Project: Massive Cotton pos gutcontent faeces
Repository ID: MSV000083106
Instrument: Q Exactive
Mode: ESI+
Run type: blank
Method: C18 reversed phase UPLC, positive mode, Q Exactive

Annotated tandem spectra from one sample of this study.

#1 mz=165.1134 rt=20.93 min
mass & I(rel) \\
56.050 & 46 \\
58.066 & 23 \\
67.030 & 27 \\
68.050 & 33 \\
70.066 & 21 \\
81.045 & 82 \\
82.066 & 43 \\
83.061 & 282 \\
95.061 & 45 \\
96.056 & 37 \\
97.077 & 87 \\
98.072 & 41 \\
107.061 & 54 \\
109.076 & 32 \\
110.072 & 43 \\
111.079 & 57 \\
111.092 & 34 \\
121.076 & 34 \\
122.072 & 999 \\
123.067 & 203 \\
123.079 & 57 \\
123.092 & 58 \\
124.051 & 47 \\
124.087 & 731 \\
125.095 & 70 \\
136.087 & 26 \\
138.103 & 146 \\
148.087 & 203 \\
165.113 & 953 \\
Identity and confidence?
The ion is C8H13N4+. Estimated probability 1.00.

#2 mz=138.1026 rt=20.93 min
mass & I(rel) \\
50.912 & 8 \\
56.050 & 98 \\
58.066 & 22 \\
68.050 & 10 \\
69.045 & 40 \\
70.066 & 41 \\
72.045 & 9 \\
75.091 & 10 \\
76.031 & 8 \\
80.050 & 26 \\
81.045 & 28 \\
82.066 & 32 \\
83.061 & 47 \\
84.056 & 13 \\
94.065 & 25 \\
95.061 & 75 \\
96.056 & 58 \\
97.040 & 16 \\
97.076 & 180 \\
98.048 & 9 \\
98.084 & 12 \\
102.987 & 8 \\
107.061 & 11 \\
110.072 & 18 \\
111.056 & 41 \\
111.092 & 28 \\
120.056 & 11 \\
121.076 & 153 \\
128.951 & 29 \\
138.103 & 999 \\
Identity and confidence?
The ion is C7H12N3+. Estimated probability 1.00.

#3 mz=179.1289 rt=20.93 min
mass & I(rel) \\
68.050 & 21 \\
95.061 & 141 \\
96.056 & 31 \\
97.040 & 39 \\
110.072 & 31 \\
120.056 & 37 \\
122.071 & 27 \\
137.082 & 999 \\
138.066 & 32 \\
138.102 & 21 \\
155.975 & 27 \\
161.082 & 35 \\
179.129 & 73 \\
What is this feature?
The ion is C9H15N4+. Estimated probability 1.00.

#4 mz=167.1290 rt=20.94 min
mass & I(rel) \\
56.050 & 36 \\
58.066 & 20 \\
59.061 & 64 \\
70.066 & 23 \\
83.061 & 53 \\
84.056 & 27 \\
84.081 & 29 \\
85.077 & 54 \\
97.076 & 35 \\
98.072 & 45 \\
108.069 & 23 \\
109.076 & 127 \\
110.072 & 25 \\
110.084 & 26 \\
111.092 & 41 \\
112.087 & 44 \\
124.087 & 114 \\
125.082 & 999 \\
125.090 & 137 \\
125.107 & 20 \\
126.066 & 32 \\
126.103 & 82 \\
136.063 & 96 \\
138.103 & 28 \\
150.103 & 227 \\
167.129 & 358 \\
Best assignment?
The ion is C8H15N4+. Estimated probability 1.00.

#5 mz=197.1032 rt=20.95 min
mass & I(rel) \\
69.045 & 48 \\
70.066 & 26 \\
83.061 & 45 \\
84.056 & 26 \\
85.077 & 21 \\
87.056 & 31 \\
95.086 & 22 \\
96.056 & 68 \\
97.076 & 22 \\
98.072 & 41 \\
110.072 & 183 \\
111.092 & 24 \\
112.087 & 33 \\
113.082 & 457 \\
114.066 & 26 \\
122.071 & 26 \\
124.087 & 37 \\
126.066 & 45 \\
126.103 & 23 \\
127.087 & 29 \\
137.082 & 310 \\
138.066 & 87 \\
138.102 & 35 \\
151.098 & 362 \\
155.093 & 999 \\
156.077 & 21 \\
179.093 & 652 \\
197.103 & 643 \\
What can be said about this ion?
The ion is C8H13N4O2+. Estimated probability 0.99.

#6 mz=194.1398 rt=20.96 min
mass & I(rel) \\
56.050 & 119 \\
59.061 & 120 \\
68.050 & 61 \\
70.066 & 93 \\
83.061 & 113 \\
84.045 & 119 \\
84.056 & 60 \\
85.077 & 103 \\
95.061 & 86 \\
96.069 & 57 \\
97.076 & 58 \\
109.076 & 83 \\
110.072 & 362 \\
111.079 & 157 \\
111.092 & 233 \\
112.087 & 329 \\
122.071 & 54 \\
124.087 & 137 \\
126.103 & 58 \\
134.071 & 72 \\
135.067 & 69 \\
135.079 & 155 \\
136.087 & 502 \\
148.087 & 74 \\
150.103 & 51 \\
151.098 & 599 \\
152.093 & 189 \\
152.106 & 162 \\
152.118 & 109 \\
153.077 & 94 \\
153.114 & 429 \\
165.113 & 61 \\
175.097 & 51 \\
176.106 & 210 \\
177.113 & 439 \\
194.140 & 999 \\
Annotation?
The ion is C9H16N5+. Estimated probability 0.98.

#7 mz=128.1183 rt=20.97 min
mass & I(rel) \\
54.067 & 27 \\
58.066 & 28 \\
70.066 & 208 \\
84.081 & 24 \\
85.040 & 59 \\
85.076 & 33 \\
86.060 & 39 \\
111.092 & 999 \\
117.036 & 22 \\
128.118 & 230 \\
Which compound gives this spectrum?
The ion is C6H14N3+. Estimated probability 1.00.
Structure candidates for C6H13N3 [M+H]+, most likely first: (2-methyl-1,4,5,6-tetrahydropyrimidin-6-yl)methanamine, CC1=NCCC(CN)N1, p=13%; 3-(3-aminopropylamino)propanenitrile, N#CCCNCCCN, p=6%; something else, p=81%

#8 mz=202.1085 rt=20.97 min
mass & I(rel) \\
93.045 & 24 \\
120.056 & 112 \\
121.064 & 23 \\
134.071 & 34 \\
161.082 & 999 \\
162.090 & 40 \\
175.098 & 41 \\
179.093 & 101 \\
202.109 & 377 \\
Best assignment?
The ion is C10H12N5+. Estimated probability 1.00.

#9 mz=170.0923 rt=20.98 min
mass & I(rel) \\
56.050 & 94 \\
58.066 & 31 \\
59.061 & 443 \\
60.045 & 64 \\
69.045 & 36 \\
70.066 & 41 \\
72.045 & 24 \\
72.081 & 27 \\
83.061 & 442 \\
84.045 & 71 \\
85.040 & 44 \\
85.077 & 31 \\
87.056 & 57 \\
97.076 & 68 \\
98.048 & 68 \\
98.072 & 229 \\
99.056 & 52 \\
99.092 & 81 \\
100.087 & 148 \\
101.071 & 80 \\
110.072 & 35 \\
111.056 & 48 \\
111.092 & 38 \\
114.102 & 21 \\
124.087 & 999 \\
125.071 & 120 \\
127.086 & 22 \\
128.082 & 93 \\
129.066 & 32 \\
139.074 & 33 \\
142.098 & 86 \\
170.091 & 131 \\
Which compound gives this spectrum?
The ion is C7H12N3O2+. Estimated probability 1.00.

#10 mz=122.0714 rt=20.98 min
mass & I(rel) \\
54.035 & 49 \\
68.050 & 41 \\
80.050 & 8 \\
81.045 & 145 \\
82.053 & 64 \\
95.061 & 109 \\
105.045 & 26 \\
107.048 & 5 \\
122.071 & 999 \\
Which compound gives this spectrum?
The ion is C6H8N3+. Estimated probability 1.00.

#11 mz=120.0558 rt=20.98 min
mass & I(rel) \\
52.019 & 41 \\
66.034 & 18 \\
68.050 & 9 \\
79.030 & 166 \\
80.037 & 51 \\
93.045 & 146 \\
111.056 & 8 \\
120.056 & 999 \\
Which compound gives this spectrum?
The ion is C6H6N3+. Estimated probability 1.00.

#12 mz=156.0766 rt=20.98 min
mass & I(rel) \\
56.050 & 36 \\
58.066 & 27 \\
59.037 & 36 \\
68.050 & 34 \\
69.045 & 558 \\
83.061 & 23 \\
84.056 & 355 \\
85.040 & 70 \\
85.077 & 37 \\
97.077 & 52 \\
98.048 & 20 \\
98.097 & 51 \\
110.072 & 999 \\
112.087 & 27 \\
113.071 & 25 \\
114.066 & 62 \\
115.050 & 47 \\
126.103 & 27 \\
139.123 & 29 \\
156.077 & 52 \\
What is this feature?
C6H10N3O2+; most likely C6H9N3O2 as [M+H]+. No structure assigned. Estimated probability 0.88.
Structure candidates for C6H9N3O2 [M+H]+, most likely first: histidine, NC(Cc1c[nH]cn1)C(=O)O, p=14%; 3-(1-Pyrazolyl)-alanine, NC(Cn1cccn1)C(=O)O, p=7%; 2-(pyrazol-1-ylamino)propanoic acid, CC(Nn1cccn1)C(=O)O, p=7%; something else, p=72%

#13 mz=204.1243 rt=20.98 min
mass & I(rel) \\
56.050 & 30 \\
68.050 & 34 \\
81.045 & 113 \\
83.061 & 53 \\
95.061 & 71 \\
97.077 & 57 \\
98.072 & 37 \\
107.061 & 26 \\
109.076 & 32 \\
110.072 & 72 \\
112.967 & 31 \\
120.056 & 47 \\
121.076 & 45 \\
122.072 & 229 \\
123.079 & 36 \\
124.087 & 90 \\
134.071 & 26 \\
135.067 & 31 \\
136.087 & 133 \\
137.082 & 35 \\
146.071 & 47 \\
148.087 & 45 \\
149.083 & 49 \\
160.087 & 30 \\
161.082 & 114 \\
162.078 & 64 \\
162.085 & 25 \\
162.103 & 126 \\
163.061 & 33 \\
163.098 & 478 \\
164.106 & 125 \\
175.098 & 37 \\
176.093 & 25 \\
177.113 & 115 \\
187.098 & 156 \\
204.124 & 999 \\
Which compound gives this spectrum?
The ion is C10H14N5+. Estimated probability 1.00.

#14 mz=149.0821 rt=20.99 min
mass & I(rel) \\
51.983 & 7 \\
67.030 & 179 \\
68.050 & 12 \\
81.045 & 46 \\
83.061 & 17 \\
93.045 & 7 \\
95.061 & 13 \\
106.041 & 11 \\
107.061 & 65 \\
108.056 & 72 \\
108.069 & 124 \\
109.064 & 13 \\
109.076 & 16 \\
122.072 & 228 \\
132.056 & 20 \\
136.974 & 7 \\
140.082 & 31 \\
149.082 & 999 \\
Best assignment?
The ion is C7H9N4+. Estimated probability 1.00.

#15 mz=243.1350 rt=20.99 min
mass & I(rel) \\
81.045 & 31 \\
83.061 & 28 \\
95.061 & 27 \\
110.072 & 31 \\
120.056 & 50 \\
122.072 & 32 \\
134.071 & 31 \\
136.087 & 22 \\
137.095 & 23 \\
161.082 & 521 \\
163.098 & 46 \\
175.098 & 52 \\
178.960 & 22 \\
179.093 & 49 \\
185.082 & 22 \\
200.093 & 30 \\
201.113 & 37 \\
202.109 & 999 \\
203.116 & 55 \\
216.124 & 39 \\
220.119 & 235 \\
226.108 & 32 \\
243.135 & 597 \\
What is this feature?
The ion is C12H15N6+. Another ion of the same compound would help confirm this. Estimated probability 0.97.

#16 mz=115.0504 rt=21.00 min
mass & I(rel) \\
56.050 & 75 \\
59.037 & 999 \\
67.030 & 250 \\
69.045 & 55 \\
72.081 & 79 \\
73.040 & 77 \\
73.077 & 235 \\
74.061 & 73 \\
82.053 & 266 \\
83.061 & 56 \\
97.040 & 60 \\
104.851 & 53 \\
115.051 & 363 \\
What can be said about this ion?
Ion C4H7N2O2+; neutral C4H6N2O2, RDBE 3; structure open.

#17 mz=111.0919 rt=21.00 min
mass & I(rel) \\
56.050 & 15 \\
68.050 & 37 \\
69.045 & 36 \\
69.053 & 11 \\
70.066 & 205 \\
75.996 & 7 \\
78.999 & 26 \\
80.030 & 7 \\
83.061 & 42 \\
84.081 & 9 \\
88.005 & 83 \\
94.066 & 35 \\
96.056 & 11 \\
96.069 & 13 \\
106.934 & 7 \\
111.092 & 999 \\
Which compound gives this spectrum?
The ion is C6H11N2+. Estimated probability 1.00.

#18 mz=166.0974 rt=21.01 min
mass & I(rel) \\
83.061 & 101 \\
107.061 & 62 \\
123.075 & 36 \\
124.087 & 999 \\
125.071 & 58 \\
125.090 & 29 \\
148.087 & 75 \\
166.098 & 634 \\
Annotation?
C8H12N3O+; most likely C8H11N3O as [M+H]+. No structure assigned. Estimated probability 0.99.
